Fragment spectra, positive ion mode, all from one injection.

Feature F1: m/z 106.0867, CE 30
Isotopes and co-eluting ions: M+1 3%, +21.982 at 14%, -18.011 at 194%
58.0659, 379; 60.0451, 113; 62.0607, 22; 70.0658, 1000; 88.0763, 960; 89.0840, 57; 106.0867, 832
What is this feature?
Likely formula C4H11NO2 ([M+H]+, ion C4H12NO2+). Estimated probability 0.98. Elutes at 11.5 min.
Candidates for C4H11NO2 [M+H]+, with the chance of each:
39% Diethanolamine, OCCNCCO
61% other
Fragment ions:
m/z 58.0659 C3H8N+ loss of CH4O2
m/z 60.0451 C2H6NO+ loss of C2H6O
m/z 70.0658 C4H8N+ loss of 2 H2O
m/z 88.0763 C4H10NO+ loss of H2O
m/z 106.0867 precursor

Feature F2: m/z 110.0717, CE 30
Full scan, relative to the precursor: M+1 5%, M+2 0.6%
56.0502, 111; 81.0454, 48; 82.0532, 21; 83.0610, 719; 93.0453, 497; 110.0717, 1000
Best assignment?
Composition C5H8N3+; not identified further. Possibly formed in the source. Estimated probability 1.00. Elutes at 11.5 min.
Fragment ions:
m/z 56.0502 C3H6N+ loss of C2H2N2
m/z 81.0454 C4H5N2+ loss of CH3N
m/z 83.0610 C4H7N2+ loss of HCN
m/z 93.0453 C5H5N2+ loss of NH3
m/z 110.0717 precursor

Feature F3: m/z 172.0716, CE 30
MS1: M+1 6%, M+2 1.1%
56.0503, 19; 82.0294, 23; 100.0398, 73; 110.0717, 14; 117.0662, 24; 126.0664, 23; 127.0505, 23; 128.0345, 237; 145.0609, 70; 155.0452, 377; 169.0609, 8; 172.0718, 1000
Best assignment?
Composition C6H10N3O3+; not identified further. Estimated probability 0.99. Elutes at 11.5 min.
Fragment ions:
m/z 56.0503 C3H6N+ loss of C3H4N2O3
m/z 82.0294 C4H4NO+ loss of C2H6N2O2
m/z 100.0398 C4H6NO2+ loss of C2H4N2O
m/z 117.0662 C4H9N2O2+ loss of C2HNO
m/z 126.0664 C5H8N3O+ loss of CH2O2
m/z 127.0505 C5H7N2O2+ loss of CH3NO
m/z 128.0345 C5H6NO3+ loss of CH4N2
m/z 145.0609 C5H9N2O3+ loss of HCN
m/z 155.0452 C6H7N2O3+ loss of NH3
m/z 172.0718 precursor

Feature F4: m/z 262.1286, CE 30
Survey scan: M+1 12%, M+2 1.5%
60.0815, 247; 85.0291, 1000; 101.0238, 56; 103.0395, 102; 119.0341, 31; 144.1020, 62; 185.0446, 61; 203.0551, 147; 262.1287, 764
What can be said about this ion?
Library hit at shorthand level: CAR 4:1;O2 | C11H19NO6 | [M+H]+. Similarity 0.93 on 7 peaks. Elutes at 11.6 min.
Fragment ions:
m/z 60.0815 C3H10N+
m/z 85.0291 C4H5O2+ loss of C7H15NO4
m/z 101.0238 C4H5O3+ loss of C7H15NO3
m/z 103.0395 C4H7O3+ loss of C7H13NO3
m/z 144.1020 C7H14NO2+ loss of C4H6O4
m/z 185.0446 C8H9O5+ loss of C3H11NO
m/z 203.0551 C8H11O6+ loss of C3H9N
m/z 262.1287 precursor

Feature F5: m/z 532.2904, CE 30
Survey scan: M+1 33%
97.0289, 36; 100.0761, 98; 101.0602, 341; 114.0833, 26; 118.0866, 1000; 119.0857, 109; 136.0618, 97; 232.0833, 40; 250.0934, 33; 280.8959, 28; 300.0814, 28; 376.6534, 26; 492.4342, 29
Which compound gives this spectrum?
C28H37F3N5O2+ fits the precursor and fragments; [M+H]+ of C28H36F3N5O2. Structure not assigned. Elutes at 11.6 min.
Fragment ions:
m/z 100.0761 C5H10NO+
m/z 101.0602 C5H9O2+
m/z 118.0866 C5H12NO2+
m/z 119.0857 C9H11+
m/z 136.0618 C5H6N5+
m/z 232.0833 C10H10N5O2+

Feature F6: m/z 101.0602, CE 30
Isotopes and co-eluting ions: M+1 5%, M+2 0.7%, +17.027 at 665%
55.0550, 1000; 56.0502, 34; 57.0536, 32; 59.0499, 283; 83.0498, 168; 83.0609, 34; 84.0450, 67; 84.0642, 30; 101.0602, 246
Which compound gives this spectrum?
Likely formula C5H8O2 ([M+H]+, ion C5H9O2+). Estimated probability 0.91. Elutes at 11.6 min.
Candidates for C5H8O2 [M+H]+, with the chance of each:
26% 5-valerolactone, O=C1CCCCO1
74% other
Fragment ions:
m/z 55.0550 C4H7+ loss of CH2O2
m/z 59.0499 C3H7O+ loss of C2H2O
m/z 83.0498 C5H7O+ loss of H2O
m/z 101.0602 precursor

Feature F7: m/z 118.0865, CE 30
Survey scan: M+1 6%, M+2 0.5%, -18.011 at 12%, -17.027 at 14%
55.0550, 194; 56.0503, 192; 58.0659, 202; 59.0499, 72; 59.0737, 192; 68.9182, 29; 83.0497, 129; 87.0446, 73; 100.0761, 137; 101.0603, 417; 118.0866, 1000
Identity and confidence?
Composition C5H12NO2+; not identified further. Likely class: Fatty Acyls. Possibly formed in the source. Estimated probability 1.00. Elutes at 11.6 min.
Fragment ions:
m/z 55.0550 C4H7+ loss of CH5NO2
m/z 56.0503 C3H6N+ loss of C2H6O2
m/z 58.0659 C3H8N+ loss of C2H4O2
m/z 59.0499 C3H7O+ loss of C2H5NO
m/z 83.0497 C5H7O+ loss of H2O + NH3
m/z 87.0446 C4H7O2+ loss of CH5N
m/z 100.0761 C5H10NO+ loss of H2O
m/z 101.0603 C5H9O2+ loss of NH3
m/z 118.0866 precursor

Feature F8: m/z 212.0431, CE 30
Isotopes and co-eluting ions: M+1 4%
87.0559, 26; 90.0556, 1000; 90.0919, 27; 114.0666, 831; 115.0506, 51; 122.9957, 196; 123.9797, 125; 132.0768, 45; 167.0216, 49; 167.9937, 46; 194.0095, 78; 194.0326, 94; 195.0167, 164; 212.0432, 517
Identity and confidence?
[M+H]+, C4H10N3O5P, CN(CC(=O)O)C(=N)NP(=O)(O)O, Phosphocreatine [level 2]. (Organic acids and derivatives / Carboxylic acids and derivatives). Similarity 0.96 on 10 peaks. Elutes at 11.6 min.
Fragment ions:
m/z 87.0559 C3H7N2O+ loss of CH4NO4P
m/z 90.0556 C3H8NO2+ loss of CH3N2O3P
m/z 114.0666 C4H8N3O+ loss of H3PO4
m/z 115.0506 C4H7N2O2+ (*C(=N)N(C)CC(=O)O)
m/z 123.9797 CH3NO4P+ loss of C3H8N2O
m/z 132.0768 C4H10N3O2+ (*NC(=N)N(C)CC(=O)O)
m/z 167.0216 C3H8N2O4P+ loss of CH3NO
m/z 194.0326 C4H9N3O4P+ loss of H2O
m/z 195.0167 C4H8N2O5P+ loss of NH3
m/z 212.0432 precursor

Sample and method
Organism or sample type: Mus musculus
MS platform: Thermo Q Exactive HF-X Orbitrap
Extract: acetonitrile/methanol/water 4/4/2
Material: Liver
Treatment: fed (control)
Method: HILIC positive mode
Genotype: wild type
Run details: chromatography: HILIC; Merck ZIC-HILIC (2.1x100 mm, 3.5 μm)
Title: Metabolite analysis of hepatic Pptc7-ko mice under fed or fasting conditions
